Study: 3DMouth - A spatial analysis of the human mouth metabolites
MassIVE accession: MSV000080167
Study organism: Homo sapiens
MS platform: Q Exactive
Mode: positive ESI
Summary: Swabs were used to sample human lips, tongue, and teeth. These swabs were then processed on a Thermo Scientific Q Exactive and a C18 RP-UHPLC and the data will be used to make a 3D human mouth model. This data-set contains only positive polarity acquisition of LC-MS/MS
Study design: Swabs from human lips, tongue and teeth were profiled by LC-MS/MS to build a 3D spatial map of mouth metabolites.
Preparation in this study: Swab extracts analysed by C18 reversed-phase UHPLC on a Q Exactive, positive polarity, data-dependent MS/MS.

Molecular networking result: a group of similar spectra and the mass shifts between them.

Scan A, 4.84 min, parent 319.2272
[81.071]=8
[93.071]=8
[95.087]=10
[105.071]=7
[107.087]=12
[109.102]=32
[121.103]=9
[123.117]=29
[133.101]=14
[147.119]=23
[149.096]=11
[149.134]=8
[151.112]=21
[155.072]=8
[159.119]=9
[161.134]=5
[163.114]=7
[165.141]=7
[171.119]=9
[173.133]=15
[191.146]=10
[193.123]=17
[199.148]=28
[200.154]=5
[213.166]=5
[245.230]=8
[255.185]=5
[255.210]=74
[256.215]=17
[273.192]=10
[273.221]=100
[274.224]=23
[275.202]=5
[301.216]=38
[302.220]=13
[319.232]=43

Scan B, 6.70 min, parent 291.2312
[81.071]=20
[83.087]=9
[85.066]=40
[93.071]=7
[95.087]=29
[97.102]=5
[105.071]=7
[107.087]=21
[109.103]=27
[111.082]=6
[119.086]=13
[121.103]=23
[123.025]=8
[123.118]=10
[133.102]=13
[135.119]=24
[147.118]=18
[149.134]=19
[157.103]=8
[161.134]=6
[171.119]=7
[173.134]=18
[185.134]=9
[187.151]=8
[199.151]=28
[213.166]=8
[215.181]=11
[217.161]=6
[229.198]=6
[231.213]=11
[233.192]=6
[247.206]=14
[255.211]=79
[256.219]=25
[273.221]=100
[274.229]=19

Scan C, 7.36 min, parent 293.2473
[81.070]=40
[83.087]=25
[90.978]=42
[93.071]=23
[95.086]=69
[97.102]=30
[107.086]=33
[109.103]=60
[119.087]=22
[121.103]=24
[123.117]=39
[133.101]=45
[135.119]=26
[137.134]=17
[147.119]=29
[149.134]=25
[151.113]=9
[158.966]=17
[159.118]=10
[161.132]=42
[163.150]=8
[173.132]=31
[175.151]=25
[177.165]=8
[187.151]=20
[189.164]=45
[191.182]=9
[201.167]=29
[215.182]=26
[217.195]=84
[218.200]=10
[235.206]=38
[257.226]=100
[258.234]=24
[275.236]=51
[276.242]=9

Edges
C = B +H2 (2.016)
A = B +CO (27.996)

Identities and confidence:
C: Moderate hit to Androstane-3,17-diol, CC12CCC3C(CCC4CC(O)CCC43C)C1CCC2O; C19H32O2 as [M+H]+. The formula is firmer than the structure. (Lipids and lipid-like molecules / Steroids and steroid derivatives)
B: Tentative: Androsterone (C19H30O2, [M+H]+), C12CCC3(C)C(=O)CCC3C1CCC1CC(O)CCC12C, or a close isomer. Could also be Dihydrotestosterone (CC12CCC3C(CCC4CC(=O)CCC43C)C1CCC2O). Class: Lipids and lipid-like molecules / Steroids and steroid derivatives.
A: Ion formula C20H31O3+; adduct and structure open. Likely class: Prenol lipids.
